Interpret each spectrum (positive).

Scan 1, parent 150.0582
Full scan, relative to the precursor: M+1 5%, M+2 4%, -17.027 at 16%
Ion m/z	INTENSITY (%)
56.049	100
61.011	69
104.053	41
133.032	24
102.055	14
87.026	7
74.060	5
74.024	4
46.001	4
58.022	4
C5H11NO2S, seen as [M+H]+. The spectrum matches Methionine, CSCCC(N)C(=O)O (MSI level 2). Belongs to Organic acids and derivatives / Carboxylic acids and derivatives. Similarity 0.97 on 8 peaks. It comes off at 8.4 min. Collision energy 50.
Assigned peaks: 56.049: C3H6N+ (loss of C2H6O2S); 61.011: C2H5S+ (loss of C3H7NO2); 74.024: C2H4NO2+ (loss of C3H8S); 74.060: C3H8NO+ (loss of C2H4OS); 87.026: C4H7S+ (loss of CH5NO2); 102.055: C4H8NO2+ (loss of CH4S); 104.053: C4H10NS+ (loss of CH2O2); 133.032: C5H9O2S+ (loss of NH3)

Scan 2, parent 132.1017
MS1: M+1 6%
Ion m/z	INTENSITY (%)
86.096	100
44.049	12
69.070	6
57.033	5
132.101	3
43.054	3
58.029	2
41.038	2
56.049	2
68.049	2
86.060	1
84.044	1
Tentative: Leucine (C6H13NO2, [M+H]+), CC(C)CC(N)C(=O)O, or a close isomer. Ambiguous: Norleucine (CCCCC(N)C(=O)O) fits too. (Organic acids and derivatives / Carboxylic acids and derivatives). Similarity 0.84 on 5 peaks. It comes off at 8.5 min. Collision energy 50.
Assigned peaks: 41.038: C3H5+ (loss of C3H9NO2); 43.054: C3H7+ (loss of C3H7NO2); 44.049: C2H6N+ (loss of C4H8O2); 69.070: C5H9+ (loss of CH5NO2); 86.096: C5H12N+ (loss of CH2O2); 132.101: precursor

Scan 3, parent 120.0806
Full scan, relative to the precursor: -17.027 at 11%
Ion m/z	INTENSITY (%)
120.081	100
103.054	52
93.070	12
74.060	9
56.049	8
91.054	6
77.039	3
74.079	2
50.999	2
Composition C8H10N+; not identified further. May be an in-source fragment. Estimated probability 1.00. It comes off at 8.3 min. Collision energy 50.
Assigned peaks: 56.049: C3H6N+ (loss of C5H4); 77.039: C6H5+ (loss of C2H5N); 91.054: C7H7+ (loss of CH3N); 93.070: C7H9+ (loss of HCN); 103.054: C8H7+ (loss of NH3); 120.081: precursor

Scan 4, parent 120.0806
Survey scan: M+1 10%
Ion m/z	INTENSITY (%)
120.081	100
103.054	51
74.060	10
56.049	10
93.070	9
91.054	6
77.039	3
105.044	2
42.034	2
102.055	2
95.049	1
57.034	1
Composition C8H10N+; not identified further. May be an in-source fragment. Estimated probability 1.00. It comes off at 8.4 min. Collision energy 50.
Assigned peaks: 56.049: C3H6N+ (loss of C5H4); 77.039: C6H5+ (loss of C2H5N); 91.054: C7H7+ (loss of CH3N); 93.070: C7H9+ (loss of HCN); 103.054: C8H7+ (loss of NH3); 120.081: precursor

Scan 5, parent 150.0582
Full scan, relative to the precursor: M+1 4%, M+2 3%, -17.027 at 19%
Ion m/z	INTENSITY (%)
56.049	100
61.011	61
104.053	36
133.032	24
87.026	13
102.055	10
[M+H]+ of Methionine (C5H11NO2S); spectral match. CSCCC(N)C(=O)O. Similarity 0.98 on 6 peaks. It comes off at 8.3 min. Collision energy 50.
Assigned peaks: 56.049: C3H6N+ (loss of C2H6O2S); 61.011: C2H5S+ (loss of C3H7NO2); 87.026: C4H7S+ (loss of CH5NO2); 102.055: C4H8NO2+ (loss of CH4S); 104.053: C4H10NS+ (loss of CH2O2); 133.032: C5H9O2S+ (loss of NH3)

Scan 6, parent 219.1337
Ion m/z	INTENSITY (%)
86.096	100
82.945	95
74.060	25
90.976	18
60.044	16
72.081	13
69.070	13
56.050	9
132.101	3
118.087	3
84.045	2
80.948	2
Ion C9H19N2O4+, likely [M+H]+ of C9H18N2O4; structure open. Likely class: Carboxylic acids and derivatives. Estimated probability 0.92. It comes off at 8.4 min. Collision energy 50.
Assigned peaks: 56.050: C3H6N+; 60.044: C2H6NO+; 69.070: C5H9+; 72.081: C4H10N+; 74.060: C3H8NO+; 86.096: C5H12N+
Ranked candidates for C9H18N2O4 [M+H]+: isoleucylserine, CCC(C)C(N)C(=O)NC(CO)C(=O)O (0.26); Leu-Ser, CC(C)CC(N)C(=O)NC(CO)C(=O)O (0.06); other (0.68)

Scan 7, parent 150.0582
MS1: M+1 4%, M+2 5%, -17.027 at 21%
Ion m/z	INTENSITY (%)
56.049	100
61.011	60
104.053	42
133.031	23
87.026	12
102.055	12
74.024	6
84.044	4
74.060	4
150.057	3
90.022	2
[M+H]+ of Methionine (C5H11NO2S); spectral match. NC(CCSC)C(=O)O. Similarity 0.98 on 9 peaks. It comes off at 8.4 min. Collision energy 50.
Assigned peaks: 56.049: C3H6N+ (loss of C2H6O2S); 61.011: C2H5S+ (loss of C3H7NO2); 74.024: C2H4NO2+ (loss of C3H8S); 74.060: C3H8NO+ (loss of C2H4OS); 84.044: C4H6NO+ (loss of CH6OS); 87.026: C4H7S+ (loss of CH5NO2); 102.055: C4H8NO2+ (loss of CH4S); 104.053: C4H10NS+ (loss of CH2O2); 133.031: C5H9O2S+ (loss of NH3); 150.057: precursor

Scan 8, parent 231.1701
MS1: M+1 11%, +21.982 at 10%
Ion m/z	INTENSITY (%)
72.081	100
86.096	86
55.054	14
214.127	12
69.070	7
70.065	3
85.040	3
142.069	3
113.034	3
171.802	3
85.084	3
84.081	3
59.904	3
C11H22N2O3, [M+H]+: ValylIsoleucine or an isomer (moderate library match). CCC(C)C(NC(=O)C(N)C(C)C)C(=O)O. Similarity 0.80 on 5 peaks. It comes off at 8.4 min. Collision energy 50.
Assigned peaks: 55.054: C4H7+; 70.065: C4H8N+; 72.081: C4H10N+; 84.081: C5H10N+; 86.096: C5H12N+

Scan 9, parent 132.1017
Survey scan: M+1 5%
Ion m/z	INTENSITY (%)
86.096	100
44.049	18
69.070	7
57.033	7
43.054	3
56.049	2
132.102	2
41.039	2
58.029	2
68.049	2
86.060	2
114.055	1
Tentative: Leucine (C6H13NO2, [M+H]+), CC(C)CC(N)C(=O)O, or a close isomer. Could also be Norleucine (CCCCC(N)C(=O)O). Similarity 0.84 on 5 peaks. It comes off at 8.4 min. Collision energy 50.
Assigned peaks: 41.039: C3H5+ (loss of C3H9NO2); 43.054: C3H7+ (loss of C3H7NO2); 44.049: C2H6N+ (loss of C4H8O2); 69.070: C5H9+ (loss of CH5NO2); 86.096: C5H12N+ (loss of CH2O2); 132.102: precursor

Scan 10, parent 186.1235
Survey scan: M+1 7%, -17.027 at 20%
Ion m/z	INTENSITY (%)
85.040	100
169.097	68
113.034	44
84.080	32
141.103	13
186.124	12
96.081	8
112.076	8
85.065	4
Composition C8H16N3O2+; not identified further. Likely class: Carboxylic acids and derivatives. Estimated probability 0.99. It comes off at 8.3 min. Collision energy 50.
Assigned peaks: 84.080: C5H10N+; 85.040: C3H5N2O+; 96.081: C6H10N+ (loss of C2H6N2O2); 112.076: C6H10NO+ (loss of C2H6N2O); 113.034: C4H5N2O2+ (loss of C4H11N); 141.103: C7H13N2O+ (loss of CH3NO); 169.097: C8H13N2O2+ (loss of NH3); 186.124: precursor
Ranked candidates for C8H15N3O2 [M+H]+: NCCCCC1NC(=O)CNC1=O (0.34); other (0.66)

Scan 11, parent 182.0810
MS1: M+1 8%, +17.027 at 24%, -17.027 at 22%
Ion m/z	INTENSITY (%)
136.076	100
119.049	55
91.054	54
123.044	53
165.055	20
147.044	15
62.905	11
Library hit: Tyrosine; C9H11NO3; [M+H]+; NC(Cc1ccc(O)cc1)C(=O)O. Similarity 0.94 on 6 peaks. It comes off at 8.5 min. Collision energy 50.
Assigned peaks: 91.054: C7H7+ (loss of C2H5NO3); 119.049: C8H7O+ (loss of CH5NO2); 123.044: C7H7O2+ (loss of C2H5NO); 136.076: C8H10NO+ (loss of CH2O2); 147.044: C9H7O2+ (loss of H2O + NH3); 165.055: C9H9O3+ (loss of NH3)

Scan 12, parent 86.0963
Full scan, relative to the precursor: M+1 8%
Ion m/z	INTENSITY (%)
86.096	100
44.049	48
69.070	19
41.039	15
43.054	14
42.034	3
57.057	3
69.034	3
Composition C5H12N+; not identified further. May be an in-source fragment. Estimated probability 1.00. It comes off at 8.3 min. Collision energy 50.
Assigned peaks: 41.039: C3H5+ (loss of C2H7N); 42.034: C2H4N+ (loss of C3H8); 43.054: C3H7+ (loss of C2H5N); 44.049: C2H6N+ (loss of C3H6); 69.070: C5H9+ (loss of NH3); 86.096: precursor

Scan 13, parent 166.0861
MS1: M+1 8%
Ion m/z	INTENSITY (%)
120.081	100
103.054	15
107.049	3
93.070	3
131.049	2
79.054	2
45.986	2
Neutral formula C9H11NO2 ([M+H]+); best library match Phenylalanine, SMILES NC(Cc1ccccc1)C(=O)O. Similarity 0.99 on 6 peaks. It comes off at 8.3 min. Collision energy 50.
Assigned peaks: 79.054: C6H7+ (loss of C3H5NO2); 93.070: C7H9+ (loss of C2H3NO2); 103.054: C8H7+ (loss of CH5NO2); 107.049: C7H7O+ (loss of C2H5NO); 120.081: C8H10N+ (loss of CH2O2); 131.049: C9H7O+ (loss of H2O + NH3)

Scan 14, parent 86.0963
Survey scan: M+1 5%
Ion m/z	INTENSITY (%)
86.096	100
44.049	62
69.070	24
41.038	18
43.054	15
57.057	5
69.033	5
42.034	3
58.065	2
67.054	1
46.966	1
Composition C5H12N+; not identified further. May be an in-source fragment. Estimated probability 1.00. It comes off at 8.5 min. Collision energy 50.
Assigned peaks: 41.038: C3H5+ (loss of C2H7N); 42.034: C2H4N+ (loss of C3H8); 43.054: C3H7+ (loss of C2H5N); 44.049: C2H6N+ (loss of C3H6); 69.070: C5H9+ (loss of NH3); 86.096: precursor

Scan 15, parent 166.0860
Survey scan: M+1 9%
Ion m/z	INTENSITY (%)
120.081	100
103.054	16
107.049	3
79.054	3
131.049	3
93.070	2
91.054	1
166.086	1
Phenylalanine, C9H11NO2, [M+H]+, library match (level 2). SMILES c1(CC(N)C(=O)O)ccccc1 Isomers are not excluded. (Organic acids and derivatives > Carboxylic acids and derivatives). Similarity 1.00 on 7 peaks. It comes off at 8.4 min. Collision energy 50.
Assigned peaks: 79.054: C6H7+ (loss of C3H5NO2); 91.054: C7H7+ (loss of C2H5NO2); 93.070: C7H9+ (loss of C2H3NO2); 103.054: C8H7+ (loss of CH5NO2); 107.049: C7H7O+ (loss of C2H5NO); 120.081: C8H10N+ (loss of CH2O2); 131.049: C9H7O+ (loss of H2O + NH3); 166.086: precursor

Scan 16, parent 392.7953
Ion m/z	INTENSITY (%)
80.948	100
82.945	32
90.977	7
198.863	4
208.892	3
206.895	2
Unknown. It comes off at 8.4 min. Collision energy 50.

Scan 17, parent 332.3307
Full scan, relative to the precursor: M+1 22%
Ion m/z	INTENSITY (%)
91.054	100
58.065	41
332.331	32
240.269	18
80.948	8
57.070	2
Composition C23H42N+; not identified further. Estimated probability 1.00. It comes off at 8.4 min. Collision energy 50.
Assigned peaks: 58.065: C3H8N+; 91.054: C7H7+; 240.269: C16H34N+ (loss of C7H8); 332.331: precursor

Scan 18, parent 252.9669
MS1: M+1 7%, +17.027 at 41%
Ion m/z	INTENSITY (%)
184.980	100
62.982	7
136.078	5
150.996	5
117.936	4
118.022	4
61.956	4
Unassigned. It comes off at 8.3 min. Collision energy 50.

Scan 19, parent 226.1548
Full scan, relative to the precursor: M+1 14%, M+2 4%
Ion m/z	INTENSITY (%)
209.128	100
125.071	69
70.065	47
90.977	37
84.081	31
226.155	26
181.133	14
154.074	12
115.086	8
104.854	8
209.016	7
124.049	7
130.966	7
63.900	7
Ion C11H20N3O2+, likely [M+H]+ of C11H19N3O2; structure open. Estimated probability 0.80. It comes off at 8.4 min. Collision energy 50.
Assigned peaks: 70.065: C4H8N+; 84.081: C5H10N+; 115.086: C5H11N2O+; 124.049: C5H6N3O+; 125.071: C6H9N2O+; 154.074: C7H10N2O2+•; 181.133: C10H17N2O+ (loss of CH3NO); 209.128: C11H17N2O2+ (loss of NH3); 226.155: precursor
Ranked candidates for C11H19N3O2 [M+H]+: NCCCCC1NC(=O)C2CCCN2C1=O (0.30); other (0.70)

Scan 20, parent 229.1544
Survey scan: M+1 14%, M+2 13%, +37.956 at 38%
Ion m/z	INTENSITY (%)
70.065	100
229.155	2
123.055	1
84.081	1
Composition C11H21N2O3+; not identified further. Estimated probability 0.96. It comes off at 8.5 min. Collision energy 50.
Assigned peaks: 70.065: C4H8N+; 229.155: precursor
Ranked candidates for C11H20N2O3 [M+H]+: Pro-ile, CCC(C)C(NC(=O)C1CCCN1)C(=O)O (0.15); other (0.85)

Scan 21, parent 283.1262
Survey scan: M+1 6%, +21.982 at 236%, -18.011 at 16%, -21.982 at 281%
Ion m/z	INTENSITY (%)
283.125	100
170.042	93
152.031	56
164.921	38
Ion C11H20N2NaO5+, likely [M+Na]+ of C11H20N2O5; structure open. Likely class: Carboxylic acids and derivatives. Estimated probability 0.99. It comes off at 8.4 min. Collision energy 50.
Assigned peaks: 152.031: C5H7NNaO3+; 170.042: C5H9NNaO4+; 283.125: precursor
Ranked candidates for C11H20N2O5 [M+Na]+: Leu-Glu, CC(C)CC(N)C(=O)NC(CCC(=O)O)C(=O)O (0.08); Isoleucylglutamate, CCC(C)C(N)C(=O)NC(CCC(=O)O)C(=O)O (0.03); other (0.89)

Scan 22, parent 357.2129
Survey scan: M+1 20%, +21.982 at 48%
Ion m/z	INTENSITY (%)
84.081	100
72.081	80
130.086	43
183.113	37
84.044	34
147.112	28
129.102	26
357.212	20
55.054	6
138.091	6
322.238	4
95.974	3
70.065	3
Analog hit: PyroGlu-Pro-Lys | NCCCCC(NC(=O)C1CCCN1C(=O)C1CCC(=O)N1)C(=O)O | [M+H]+ | delta +2.0157 | +H2. Likely C16H28N4O5, observed as [M+H]+. Reads as two more hydrogens (a reduced form). Treat the relationship as a lead only. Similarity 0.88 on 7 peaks. It comes off at 8.4 min. Collision energy 50.
Assigned peaks: 70.065: C4H8N+; 72.081: C4H10N+; 84.044: C4H6NO+; 84.081: C5H10N+; 129.102: C6H13N2O+; 130.086: C6H12NO2+; 147.112: C6H15N2O2+; 183.113: C9H15N2O2+; 357.212: precursor

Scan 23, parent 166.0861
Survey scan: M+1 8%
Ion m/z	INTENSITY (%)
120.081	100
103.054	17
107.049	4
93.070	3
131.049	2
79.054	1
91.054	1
[M+H]+, C9H11NO2, NC(Cc1ccccc1)C(=O)O, Phenylalanine [level 2]. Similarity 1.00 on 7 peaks. It comes off at 8.4 min. Collision energy 50.
Assigned peaks: 79.054: C6H7+ (loss of C3H5NO2); 91.054: C7H7+ (loss of C2H5NO2); 93.070: C7H9+ (loss of C2H3NO2); 103.054: C8H7+ (loss of CH5NO2); 107.049: C7H7O+ (loss of C2H5NO); 120.081: C8H10N+ (loss of CH2O2); 131.049: C9H7O+ (loss of H2O + NH3)

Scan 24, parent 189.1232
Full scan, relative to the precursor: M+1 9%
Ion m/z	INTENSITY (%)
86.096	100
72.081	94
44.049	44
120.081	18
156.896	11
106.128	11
Ion C8H17N2O3+, likely [M+H]+ of C8H16N2O3; structure open. Estimated probability 0.94. It comes off at 8.4 min. Collision energy 50.
Assigned peaks: 44.049: C2H6N+; 72.081: C4H10N+; 86.096: C5H12N+

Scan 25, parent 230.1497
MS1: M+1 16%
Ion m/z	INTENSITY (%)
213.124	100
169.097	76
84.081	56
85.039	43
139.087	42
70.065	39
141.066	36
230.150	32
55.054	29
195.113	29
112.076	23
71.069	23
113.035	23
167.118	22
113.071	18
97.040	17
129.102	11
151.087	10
Ion C10H20N3O3+, likely [M+H]+ of C10H19N3O3; structure open. Estimated probability 0.83. It comes off at 8.3 min. Collision energy 50.
Assigned peaks: 55.054: C4H7+; 70.065: C4H8N+; 84.081: C5H10N+; 85.039: C3H5N2O+; 97.040: C4H5N2O+; 112.076: C6H10NO+; 113.035: C4H5N2O2+; 113.071: C5H9N2O+; 129.102: C6H13N2O+; 139.087: C7H11N2O+ (loss of C3H9NO2); 141.066: C6H9N2O2+ (loss of C4H11NO); 151.087: C8H11N2O+ (loss of C2H9NO2); 167.118: C9H15N2O+ (loss of CH5NO2); 169.097: C8H13N2O2+ (loss of C2H7NO); 195.113: C10H15N2O2+ (loss of H2O + NH3); 213.124: C10H17N2O3+ (loss of NH3); 230.150: precursor
Ranked candidates for C10H19N3O3 [M+H]+: CC(O)C1NC(=O)C(CCCCN)NC1=O (in silico) (0.13); other (0.87)

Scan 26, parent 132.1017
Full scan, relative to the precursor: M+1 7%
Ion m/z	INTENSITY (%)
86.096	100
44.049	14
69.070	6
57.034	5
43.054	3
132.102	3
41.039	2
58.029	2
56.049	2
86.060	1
Formula C6H13NO2, ion [M+H]+. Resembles Leucine (CC(C)CC(N)C(=O)O) but not peak for peak; possibly an isomer. Ambiguous: Norleucine (CCCCC(N)C(=O)O) fits too. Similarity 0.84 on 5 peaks. It comes off at 8.3 min. Collision energy 50.
Assigned peaks: 41.039: C3H5+ (loss of C3H9NO2); 43.054: C3H7+ (loss of C3H7NO2); 44.049: C2H6N+ (loss of C4H8O2); 69.070: C5H9+ (loss of CH5NO2); 86.096: C5H12N+ (loss of CH2O2); 132.102: precursor

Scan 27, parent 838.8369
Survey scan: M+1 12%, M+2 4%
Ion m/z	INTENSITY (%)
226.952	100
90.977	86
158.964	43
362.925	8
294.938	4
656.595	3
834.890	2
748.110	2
No annotation. It comes off at 8.3 min. Collision energy 50.

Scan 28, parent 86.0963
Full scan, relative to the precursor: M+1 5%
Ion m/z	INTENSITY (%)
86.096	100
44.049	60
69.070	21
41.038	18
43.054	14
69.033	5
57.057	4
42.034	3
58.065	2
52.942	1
Composition C5H12N+; not identified further. May be an in-source fragment. Estimated probability 1.00. It comes off at 8.4 min. Collision energy 50.
Assigned peaks: 41.038: C3H5+ (loss of C2H7N); 42.034: C2H4N+ (loss of C3H8); 43.054: C3H7+ (loss of C2H5N); 44.049: C2H6N+ (loss of C3H6); 69.070: C5H9+ (loss of NH3); 86.096: precursor

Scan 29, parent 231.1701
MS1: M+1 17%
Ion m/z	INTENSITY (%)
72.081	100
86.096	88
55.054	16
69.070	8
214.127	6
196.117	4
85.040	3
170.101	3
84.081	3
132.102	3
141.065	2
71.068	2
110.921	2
Level 3: C11H22N2O3 | [M+H]+ | ValylIsoleucine or isomer | CCC(C)C(NC(=O)C(N)C(C)C)C(=O)O. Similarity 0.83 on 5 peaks. It comes off at 8.5 min. Collision energy 50.
Assigned peaks: 55.054: C4H7+; 72.081: C4H10N+; 84.081: C5H10N+; 86.096: C5H12N+; 132.102: C6H14NO2+ (loss of C5H9NO)

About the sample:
Species: Escherichia coli
Acquired on: Thermo Orbitrap Exploris 240
Dose: 4x MIC
Time: 2 h
Material: culture supernatant
Strain: clinical isolate
Study: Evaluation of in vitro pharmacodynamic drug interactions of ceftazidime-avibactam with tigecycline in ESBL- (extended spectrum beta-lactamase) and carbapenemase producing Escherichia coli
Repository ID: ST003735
